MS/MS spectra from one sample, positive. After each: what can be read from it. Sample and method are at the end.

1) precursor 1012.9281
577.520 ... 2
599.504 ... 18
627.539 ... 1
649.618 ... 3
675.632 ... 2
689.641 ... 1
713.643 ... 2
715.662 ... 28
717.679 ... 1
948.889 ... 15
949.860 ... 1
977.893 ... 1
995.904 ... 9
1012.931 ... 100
[M+NH4]+ of TG 62:4, C65H118O6 (rule-based lipid annotation). RT = 693 s

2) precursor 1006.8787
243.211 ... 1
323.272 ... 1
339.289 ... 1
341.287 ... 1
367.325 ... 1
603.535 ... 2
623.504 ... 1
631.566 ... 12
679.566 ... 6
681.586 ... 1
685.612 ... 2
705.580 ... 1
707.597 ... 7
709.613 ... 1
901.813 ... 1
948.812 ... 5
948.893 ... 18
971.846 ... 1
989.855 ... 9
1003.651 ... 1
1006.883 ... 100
Assigned ions: 989.855 C65H113O6+, 707.597 C47H79O4+, 631.566 C41H75O4+. Composition C65H116NO6+; not identified further. Class: Glycerolipids. Estimated probability 0.97. RT = 655 s

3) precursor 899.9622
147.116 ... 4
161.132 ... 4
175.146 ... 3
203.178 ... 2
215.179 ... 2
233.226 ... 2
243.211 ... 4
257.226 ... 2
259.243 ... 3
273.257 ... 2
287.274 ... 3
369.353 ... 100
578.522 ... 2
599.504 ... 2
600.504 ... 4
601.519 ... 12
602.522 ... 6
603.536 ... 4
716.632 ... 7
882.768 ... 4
No annotation. RT = 643 s

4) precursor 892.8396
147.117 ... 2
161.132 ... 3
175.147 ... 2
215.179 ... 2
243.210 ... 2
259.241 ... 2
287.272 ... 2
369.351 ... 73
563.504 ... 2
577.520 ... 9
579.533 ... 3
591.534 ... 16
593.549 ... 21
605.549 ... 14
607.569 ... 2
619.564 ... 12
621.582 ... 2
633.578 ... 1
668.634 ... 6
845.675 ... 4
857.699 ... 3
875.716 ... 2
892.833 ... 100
Assigned ions: 619.564 C40H75O4+, 605.549 C39H73O4+, 593.549 C38H73O4+, 591.534 C38H71O4+, 577.520 C37H69O4+, 369.351 C27H45+. Lipid: TG 53:1 (C56H106O6, [M+NH4]+). Sum composition; the individual chains are not resolved. RT = 662 s

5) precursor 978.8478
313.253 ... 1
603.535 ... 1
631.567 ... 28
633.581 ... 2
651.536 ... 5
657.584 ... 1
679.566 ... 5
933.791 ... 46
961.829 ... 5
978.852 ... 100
Main product ions: 933.791 C61H105O6+, 679.566 C45H75O4+, 651.536 C43H71O4+, 631.567 C41H75O4+. triacylglycerol; TG 60:7; C63H108O6; [M+NH4]+. RT = 647 s

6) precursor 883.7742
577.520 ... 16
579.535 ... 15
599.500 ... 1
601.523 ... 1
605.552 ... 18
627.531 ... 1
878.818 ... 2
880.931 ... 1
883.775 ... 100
Tentative composition C55H104NaO6+. RT = 653 s

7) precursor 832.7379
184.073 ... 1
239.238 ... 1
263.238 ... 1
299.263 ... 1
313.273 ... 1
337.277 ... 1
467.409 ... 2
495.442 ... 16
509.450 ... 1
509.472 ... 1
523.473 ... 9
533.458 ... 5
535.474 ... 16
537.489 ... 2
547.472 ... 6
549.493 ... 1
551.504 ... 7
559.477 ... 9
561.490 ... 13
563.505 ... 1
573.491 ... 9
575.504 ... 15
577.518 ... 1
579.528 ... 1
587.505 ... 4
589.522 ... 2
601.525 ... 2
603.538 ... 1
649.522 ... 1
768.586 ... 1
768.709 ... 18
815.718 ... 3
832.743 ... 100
Peaks explained: 768.709 C47H94NO6+, 495.442 C31H59O4+. Composition C52H98NO6+; not identified further. Class: Glycerolipids. Estimated probability 0.99. RT = 607 s

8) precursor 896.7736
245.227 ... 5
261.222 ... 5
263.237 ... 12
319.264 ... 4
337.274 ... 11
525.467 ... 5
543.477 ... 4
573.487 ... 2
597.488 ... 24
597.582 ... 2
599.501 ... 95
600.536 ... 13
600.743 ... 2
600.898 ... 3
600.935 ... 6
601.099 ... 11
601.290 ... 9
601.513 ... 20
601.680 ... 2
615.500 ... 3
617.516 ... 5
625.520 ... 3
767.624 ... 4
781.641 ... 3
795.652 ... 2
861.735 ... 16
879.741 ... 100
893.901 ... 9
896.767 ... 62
Fragments: 879.741 C57H99O6+, 599.501 C39H67O4+. Composition C57H102NO6+; not identified further. Class: Glycerolipids. Estimated probability 1.00. RT = 605 s

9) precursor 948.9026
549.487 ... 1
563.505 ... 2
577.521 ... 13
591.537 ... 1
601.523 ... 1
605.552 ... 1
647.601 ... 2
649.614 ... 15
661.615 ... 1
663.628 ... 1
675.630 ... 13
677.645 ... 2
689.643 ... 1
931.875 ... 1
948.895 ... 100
Assigned ions: 677.645 C44H85O4+, 675.630 C44H83O4+, 649.614 C42H81O4+, 647.601 C42H79O4+, 577.521 C37H69O4+, 563.505 C36H67O4+. [M+NH4]+ of TG 57:1, C60H114O6 (rule-based lipid annotation). RT = 692 s

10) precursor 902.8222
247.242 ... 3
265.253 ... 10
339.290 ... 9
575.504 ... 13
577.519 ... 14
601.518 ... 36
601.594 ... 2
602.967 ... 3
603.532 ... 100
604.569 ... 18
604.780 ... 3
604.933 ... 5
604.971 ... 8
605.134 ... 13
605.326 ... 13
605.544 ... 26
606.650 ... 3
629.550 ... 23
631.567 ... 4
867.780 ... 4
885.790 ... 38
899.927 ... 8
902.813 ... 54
Assigned ions: 885.790 C57H105O6+, 629.550 C41H73O4+, 603.532 C39H71O4+, 601.518 C39H69O4+. Composition C57H108NO6+; not identified further. Class: Glycerolipids. Estimated probability 1.00. RT = 641 s

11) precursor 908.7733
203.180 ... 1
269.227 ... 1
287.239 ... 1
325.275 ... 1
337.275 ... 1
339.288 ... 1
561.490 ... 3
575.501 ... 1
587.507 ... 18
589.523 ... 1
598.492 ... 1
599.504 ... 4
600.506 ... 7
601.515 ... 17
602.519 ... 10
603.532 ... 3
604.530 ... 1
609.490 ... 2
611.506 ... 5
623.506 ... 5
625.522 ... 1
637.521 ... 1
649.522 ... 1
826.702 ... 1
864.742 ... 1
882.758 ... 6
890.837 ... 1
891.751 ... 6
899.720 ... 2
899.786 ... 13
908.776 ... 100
Composition C58H102NO6+; not identified further. Class: Glycerolipids. Estimated probability 0.94. RT = 608 s

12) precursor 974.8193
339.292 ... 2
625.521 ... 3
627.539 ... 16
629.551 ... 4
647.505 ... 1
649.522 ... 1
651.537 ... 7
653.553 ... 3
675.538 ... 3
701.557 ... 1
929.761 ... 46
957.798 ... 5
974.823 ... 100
Fragments: 957.798 C63H105O6+, 929.761 C61H101O6+, 653.553 C43H73O4+, 651.537 C43H71O4+, 629.551 C41H73O4+, 627.539 C41H71O4+. Tentative composition C63H108NO6+. RT = 627 s

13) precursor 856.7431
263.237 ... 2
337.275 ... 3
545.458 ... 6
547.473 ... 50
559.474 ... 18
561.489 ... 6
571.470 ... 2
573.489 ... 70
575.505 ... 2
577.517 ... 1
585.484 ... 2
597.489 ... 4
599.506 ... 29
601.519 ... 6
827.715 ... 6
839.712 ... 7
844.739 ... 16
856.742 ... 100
Fragment formulas: 599.506 C39H67O4+, 573.489 C37H65O4+, 559.474 C36H63O4+, 547.473 C35H63O4+. Composition C54H98NO6+; not identified further. Class: Glycerolipids. Estimated probability 0.99. RT = 597 s

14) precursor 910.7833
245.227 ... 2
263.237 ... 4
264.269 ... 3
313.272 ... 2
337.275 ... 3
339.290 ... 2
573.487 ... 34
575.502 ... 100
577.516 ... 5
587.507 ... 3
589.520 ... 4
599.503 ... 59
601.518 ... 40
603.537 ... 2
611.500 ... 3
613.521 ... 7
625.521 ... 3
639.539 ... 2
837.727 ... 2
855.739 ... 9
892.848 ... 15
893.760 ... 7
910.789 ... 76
Assigned ions: 893.760 C58H101O6+, 855.739 C55H99O6+, 601.518 C39H69O4+, 599.503 C39H67O4+, 575.502 C37H67O4+, 573.487 C37H65O4+. [M+NH4]+ of TG 55:6, C58H100O6 (rule-based lipid annotation). RT = 615 s

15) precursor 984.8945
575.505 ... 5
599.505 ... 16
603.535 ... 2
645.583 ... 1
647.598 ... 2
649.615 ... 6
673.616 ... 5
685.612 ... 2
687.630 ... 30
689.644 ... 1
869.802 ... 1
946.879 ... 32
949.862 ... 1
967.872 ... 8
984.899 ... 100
Assigned ions: 946.879 C60H116NO6+, 687.630 C45H83O4+. Composition C63H118NO6+; not identified further. Class: Glycerolipids. Estimated probability 0.99. RT = 677 s

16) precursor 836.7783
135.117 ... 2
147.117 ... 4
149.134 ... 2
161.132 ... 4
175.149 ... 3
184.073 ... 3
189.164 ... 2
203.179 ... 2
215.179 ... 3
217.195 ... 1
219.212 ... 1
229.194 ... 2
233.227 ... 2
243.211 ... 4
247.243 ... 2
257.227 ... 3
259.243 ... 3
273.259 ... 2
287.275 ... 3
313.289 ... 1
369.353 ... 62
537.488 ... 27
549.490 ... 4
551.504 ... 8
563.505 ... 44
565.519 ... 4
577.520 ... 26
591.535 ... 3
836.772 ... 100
Main product ions: 577.520 C37H69O4+, 563.505 C36H67O4+, 537.488 C34H65O4+, 369.353 C27H45+. Ion C52H102NO6+, likely [M+NH4]+ of C52H98O6; structure open. Class: Glycerolipids. Estimated probability 0.97. RT = 633 s

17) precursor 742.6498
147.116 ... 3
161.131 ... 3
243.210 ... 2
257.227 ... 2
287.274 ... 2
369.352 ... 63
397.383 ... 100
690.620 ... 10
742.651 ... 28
Fragments: 690.620 C47H80NO2+, 397.383 C29H49+, 369.352 C27H45+. CE 24:6, C51H80O2, [M+NH4]+; cholesteryl ester by its class-specific fragments. RT = 645 s

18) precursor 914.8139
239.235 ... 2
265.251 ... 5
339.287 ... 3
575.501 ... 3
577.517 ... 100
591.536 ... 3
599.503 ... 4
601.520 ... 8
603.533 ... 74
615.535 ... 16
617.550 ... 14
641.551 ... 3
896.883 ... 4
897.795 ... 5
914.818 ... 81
Peaks explained: 897.795 C58H105O6+, 617.550 C40H73O4+, 615.535 C40H71O4+, 603.533 C39H71O4+, 601.520 C39H69O4+, 577.517 C37H69O4+. Ion C58H108NO6+, likely [M+NH4]+ of C58H104O6; structure open. Class: Glycerolipids. Estimated probability 0.95. RT = 638 s

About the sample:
Organism or sample type: Mus musculus
Preparation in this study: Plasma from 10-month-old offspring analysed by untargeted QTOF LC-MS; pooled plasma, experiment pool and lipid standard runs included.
Run details: material: plasma; time: 10 months; treatment: maternal Mediterranean high-fat diet, no BPA
Title: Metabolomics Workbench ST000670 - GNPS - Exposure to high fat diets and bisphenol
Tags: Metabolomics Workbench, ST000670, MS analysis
